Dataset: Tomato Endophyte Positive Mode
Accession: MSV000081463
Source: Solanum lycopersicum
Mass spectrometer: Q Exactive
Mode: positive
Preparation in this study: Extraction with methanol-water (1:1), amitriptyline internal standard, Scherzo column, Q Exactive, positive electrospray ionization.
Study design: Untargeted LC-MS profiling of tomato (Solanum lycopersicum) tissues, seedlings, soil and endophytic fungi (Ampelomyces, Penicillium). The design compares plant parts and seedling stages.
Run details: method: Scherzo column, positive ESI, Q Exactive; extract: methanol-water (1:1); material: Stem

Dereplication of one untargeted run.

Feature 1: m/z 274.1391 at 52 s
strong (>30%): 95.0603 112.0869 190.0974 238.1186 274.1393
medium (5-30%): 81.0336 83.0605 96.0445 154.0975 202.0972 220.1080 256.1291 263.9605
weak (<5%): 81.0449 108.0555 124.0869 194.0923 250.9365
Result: Peaks explained: 256.1291 C11H18N3O4+, 238.1186 C11H16N3O3+, 220.1080 C11H14N3O2+, 190.0974 C10H12N3O+, 112.0869 C5H10N3+, 95.0603 C5H7N2+. C11H20N3O5+; most likely C11H19N3O5 as [M+H]+. No structure assigned.
Possible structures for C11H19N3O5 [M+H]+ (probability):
O=CC(NCCc1c[nH]cn1)C(O)C(O)C(O)CO (in silico) (0.08)
O=C(CNCCc1cnc[nH]1)C(O)C(O)C(O)CO (in silico) (0.05)
none of these (0.87)

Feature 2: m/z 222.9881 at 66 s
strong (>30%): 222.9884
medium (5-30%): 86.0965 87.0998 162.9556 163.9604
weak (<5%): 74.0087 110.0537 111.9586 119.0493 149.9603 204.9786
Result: Unknown.

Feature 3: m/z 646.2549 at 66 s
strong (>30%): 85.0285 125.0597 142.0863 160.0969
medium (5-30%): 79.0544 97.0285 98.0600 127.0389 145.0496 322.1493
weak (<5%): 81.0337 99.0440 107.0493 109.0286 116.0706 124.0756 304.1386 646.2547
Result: The ion is C25H44NO18+.

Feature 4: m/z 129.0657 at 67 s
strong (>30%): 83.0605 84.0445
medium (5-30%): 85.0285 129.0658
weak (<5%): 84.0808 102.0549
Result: The ion is C5H9N2O2+.
Possible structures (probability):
Glutamine, NC(=O)CCC(N)C(=O)O as [M+H-H2O]+ (0.30)
2-Amino-4-cyanobutanoic acid, N#CCCC(N)C(=O)O as [M+H]+ (0.17)
5-amino-3,4-dihydro-2H-pyrrole-2-carboxylic acid, NC1=NC(C(=O)O)CC1 as [M+H]+ (0.06)
none of these (0.47)

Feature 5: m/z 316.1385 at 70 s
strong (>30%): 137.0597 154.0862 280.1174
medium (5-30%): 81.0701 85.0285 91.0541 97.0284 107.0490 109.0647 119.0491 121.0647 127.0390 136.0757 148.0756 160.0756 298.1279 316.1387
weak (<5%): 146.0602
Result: C14H22NO7+; most likely C14H21NO7 as [M+H]+. No structure assigned.
Possible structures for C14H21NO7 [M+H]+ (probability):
Oc1ccc(C(O)CNCC2(O)OCC(O)C(O)C2O)cc1 (in silico) (0.06)
OCC1OC(O)(CNCC(O)c2ccc(O)cc2)C(O)C1O (in silico) (0.05)
none of these (0.89)

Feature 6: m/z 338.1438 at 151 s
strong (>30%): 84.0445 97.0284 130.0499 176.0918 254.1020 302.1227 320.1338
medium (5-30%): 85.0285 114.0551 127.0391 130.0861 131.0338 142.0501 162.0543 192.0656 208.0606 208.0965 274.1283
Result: C13H24NO9+; most likely C13H23NO9 as [M+H]+. No structure assigned.
Possible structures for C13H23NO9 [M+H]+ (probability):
CCOC(=O)CCC(NCC(=O)C(O)C(O)C(O)CO)C(=O)O (in silico) (0.15)
none of these (0.85)

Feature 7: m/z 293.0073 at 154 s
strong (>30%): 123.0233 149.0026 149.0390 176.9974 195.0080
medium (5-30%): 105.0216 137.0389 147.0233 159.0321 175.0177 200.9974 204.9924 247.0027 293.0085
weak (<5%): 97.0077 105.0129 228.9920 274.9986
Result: No annotation.

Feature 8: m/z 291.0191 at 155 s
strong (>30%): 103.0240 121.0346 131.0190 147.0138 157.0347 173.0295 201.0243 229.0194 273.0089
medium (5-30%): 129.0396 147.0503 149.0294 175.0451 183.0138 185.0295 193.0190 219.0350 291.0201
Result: Unknown.

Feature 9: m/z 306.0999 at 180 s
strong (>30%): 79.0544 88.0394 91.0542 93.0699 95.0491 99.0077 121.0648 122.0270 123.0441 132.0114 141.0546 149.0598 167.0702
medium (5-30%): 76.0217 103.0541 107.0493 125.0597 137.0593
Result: Main product ions: 122.0270 C3H8NO2S+, 121.0648 C8H9O+, 93.0699 C7H9+. C12H20NO6S+; most likely C12H19NO6S as [M+H]+. No structure assigned.

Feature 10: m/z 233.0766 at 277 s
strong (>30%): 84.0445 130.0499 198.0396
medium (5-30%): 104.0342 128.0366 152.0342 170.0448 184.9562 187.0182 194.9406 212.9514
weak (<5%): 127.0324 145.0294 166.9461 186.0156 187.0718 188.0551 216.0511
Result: C8H13N2O6+; most likely C8H12N2O6 as [M+H]+. No structure assigned.
Possible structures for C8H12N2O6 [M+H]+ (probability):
5-amino-2-[(2-carboxyacetyl)amino]-5-oxopentanoic acid, NC(=O)CCC(NC(=O)CC(=O)O)C(=O)O (in silico) (0.19)
none of these (0.81)

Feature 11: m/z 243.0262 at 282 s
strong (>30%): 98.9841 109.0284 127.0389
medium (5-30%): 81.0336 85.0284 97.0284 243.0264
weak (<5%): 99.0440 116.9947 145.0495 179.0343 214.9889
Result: The ion is C6H12O8P+. Likely class: Organooxygen compounds.

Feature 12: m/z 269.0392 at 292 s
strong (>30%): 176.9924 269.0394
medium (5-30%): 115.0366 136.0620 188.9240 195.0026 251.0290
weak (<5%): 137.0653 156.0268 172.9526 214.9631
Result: C6H15NaO8P+; most likely C6H15O8P as [M+Na]+. No structure assigned.
Possible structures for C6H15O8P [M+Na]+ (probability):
glycero-3-phospho-(1'-glycerol), O=P(O)(OCC(O)CO)OCC(O)CO (0.51)
bis(1,3-dihydroxypropan-2-yl) hydrogen phosphate, O=P(O)(OC(CO)CO)OC(CO)CO (0.07)
O=P(O)(OCC(O)CO)OC(CO)CO (0.04)
none of these (0.38)

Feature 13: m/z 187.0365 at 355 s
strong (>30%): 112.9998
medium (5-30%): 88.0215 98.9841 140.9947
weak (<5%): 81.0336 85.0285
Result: Fragment formulas: 140.9947 C2H6O5P+, 112.9998 CH6O4P+, 98.9841 H4O4P+. The ion is C4H12O6P+.
Possible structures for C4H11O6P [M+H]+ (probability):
2,3-dihydroxypropyl methyl hydrogen phosphate, COP(=O)(O)OCC(O)CO (0.24)
1,3-dihydroxypropan-2-yl methyl hydrogen phosphate, COP(=O)(O)OC(CO)CO (0.23)
none of these (0.53)

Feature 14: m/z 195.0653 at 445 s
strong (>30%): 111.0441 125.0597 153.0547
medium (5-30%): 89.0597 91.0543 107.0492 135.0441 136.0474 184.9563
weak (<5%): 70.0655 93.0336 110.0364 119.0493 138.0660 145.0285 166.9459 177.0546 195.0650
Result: Main product ions: 153.0547 C8H9O3+, 135.0441 C8H7O2+, 125.0597 C7H9O2+, 111.0441 C6H7O2+, 107.0492 C7H7O+, 91.0543 C7H7+. The ion is C10H11O4+.

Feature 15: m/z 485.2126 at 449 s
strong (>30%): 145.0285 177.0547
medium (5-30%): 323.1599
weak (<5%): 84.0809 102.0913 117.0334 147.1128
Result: C22H33N2O10+; most likely C22H32N2O10 as [M+H]+. No structure assigned.

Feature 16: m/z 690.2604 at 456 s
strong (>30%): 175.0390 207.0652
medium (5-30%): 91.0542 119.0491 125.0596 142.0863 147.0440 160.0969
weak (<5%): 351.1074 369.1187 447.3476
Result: Level 4: C30H44NO17+.

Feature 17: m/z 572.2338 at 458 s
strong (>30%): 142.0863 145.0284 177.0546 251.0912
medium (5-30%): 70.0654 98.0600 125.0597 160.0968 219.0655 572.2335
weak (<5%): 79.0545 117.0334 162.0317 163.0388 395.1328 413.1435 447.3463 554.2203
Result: Peaks explained: 251.0912 C13H15O5+, 177.0546 C10H9O3+, 145.0284 C9H5O2+, 142.0863 C7H12NO2+. The ion is C26H38NO13+.

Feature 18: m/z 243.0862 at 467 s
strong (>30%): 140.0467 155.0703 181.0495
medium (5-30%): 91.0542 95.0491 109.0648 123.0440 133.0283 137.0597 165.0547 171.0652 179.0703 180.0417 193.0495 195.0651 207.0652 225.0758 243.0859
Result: C11H15O6+; most likely C11H14O6 as [M+H]+. No structure assigned.
Possible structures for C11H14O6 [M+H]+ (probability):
2,3-dihydroxy-1-(4-hydroxy-3,5-dimethoxyphenyl)propan-1-one, COc1cc(C(=O)C(O)CO)cc(OC)c1O (0.48)
methyl 2-hydroxy-2-(4-hydroxy-3,5-dimethoxyphenyl)acetate, COC(=O)C(O)c1cc(OC)c(O)c(OC)c1 (0.04)
none of these (0.48)

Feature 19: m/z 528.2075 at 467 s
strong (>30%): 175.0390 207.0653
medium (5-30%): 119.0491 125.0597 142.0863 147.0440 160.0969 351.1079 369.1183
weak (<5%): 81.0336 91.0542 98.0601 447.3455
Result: Main product ions: 207.0653 C11H11O4+, 175.0390 C10H7O3+. The ion is C24H34NO12+.

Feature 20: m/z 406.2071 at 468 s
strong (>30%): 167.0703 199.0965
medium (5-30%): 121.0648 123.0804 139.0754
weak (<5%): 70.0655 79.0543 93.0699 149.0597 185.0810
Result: Fragment formulas: 199.0965 C10H15O4+, 167.0703 C9H11O3+. Formula C18H28O9 ([M+NH4]+), rings plus double bonds: 5. No structure assigned.

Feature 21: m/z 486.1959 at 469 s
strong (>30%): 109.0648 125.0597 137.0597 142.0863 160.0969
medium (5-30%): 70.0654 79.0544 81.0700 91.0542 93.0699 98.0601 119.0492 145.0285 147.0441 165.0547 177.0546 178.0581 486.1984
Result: The ion is C22H32NO11+.

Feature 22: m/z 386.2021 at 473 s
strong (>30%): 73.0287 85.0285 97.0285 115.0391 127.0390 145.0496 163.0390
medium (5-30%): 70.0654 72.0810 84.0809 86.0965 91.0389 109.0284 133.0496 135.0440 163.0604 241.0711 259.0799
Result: C15H32NO10+; most likely C15H28O10 as [M+NH4]+. No structure assigned.
Possible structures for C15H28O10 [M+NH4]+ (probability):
CCCCOC1OC(COC2OCC(O)C(O)C2O)C(O)C(O)C1O (in silico) (0.07)
CCC(C)OC1OC(COC2OCC(O)C(O)C2O)C(O)C(O)C1O (in silico) (0.05)
CC(C)COC1OC(COC2OCC(O)C(O)C2O)C(O)C(O)C1O (in silico) (0.04)
none of these (0.84)

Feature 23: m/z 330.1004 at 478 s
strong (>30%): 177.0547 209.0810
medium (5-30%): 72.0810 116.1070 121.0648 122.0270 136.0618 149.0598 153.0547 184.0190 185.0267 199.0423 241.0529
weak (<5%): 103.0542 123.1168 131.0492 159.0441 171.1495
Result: Main product ions: 241.0529 C11H13O4S+, 209.0810 C11H13O4+, 199.0423 C9H11O3S+, 185.0267 C8H9O3S+, 177.0547 C10H9O3+, 149.0598 C9H9O2+. The ion is C14H20NO6S+.

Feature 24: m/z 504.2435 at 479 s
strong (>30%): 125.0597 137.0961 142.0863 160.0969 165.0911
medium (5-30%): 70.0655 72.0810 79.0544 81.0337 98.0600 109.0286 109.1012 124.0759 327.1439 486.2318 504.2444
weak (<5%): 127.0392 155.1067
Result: The ion is C23H38NO11+.

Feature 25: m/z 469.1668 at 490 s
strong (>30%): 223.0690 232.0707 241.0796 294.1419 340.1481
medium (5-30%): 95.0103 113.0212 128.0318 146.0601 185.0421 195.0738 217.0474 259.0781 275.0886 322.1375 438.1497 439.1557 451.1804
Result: Not annotated.

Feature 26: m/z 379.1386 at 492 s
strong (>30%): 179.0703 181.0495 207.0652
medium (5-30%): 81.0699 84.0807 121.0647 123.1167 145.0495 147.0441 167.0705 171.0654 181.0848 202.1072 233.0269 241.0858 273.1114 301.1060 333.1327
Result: Peaks explained: 207.0652 C11H11O4+, 181.0495 C9H9O4+. C19H23O8+; most likely C19H22O8 as [M+H]+. No structure assigned.
Possible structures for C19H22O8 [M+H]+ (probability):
COc1cc(C(=O)C(CO)c2cc(OC)c(O)c(OC)c2)cc(OC)c1O (0.18)
COc1cc(C(=O)C(CO)Oc2c(OC)cccc2OC)cc(OC)c1O (0.07)
none of these (0.75)

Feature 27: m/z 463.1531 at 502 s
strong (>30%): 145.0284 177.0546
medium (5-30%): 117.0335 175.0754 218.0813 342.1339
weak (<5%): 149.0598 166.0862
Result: C22H27N2O7S+; most likely C22H26N2O7S as [M+H]+. No structure assigned.
Possible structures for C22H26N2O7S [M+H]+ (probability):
COc1cc(C=CC(=O)NCC(SCC(N)C(=O)O)c2ccc(O)c(OC)c2)ccc1O (in silico) (0.14)
none of these (0.86)

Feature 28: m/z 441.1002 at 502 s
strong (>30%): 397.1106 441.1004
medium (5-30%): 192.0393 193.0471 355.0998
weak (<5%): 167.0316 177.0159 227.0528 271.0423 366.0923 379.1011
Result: C17H22NaO12+; most likely C17H22O12 as [M+Na]+. No structure assigned.
Possible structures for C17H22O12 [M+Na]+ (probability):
COc1cc(O)cc(OC)c1OC1OC(COC(=O)CC(=O)O)C(O)C(O)C1O (in silico) (0.13)
COc1cc(OC2OC(COC(=O)CC(=O)O)C(O)C(O)C2O)cc(OC)c1O (in silico) (0.11)
none of these (0.76)

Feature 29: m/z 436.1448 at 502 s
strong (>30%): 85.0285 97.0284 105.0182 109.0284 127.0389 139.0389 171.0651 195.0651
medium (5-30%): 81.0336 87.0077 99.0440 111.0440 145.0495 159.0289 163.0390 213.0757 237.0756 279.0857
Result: The ion is C17H26NO12+.
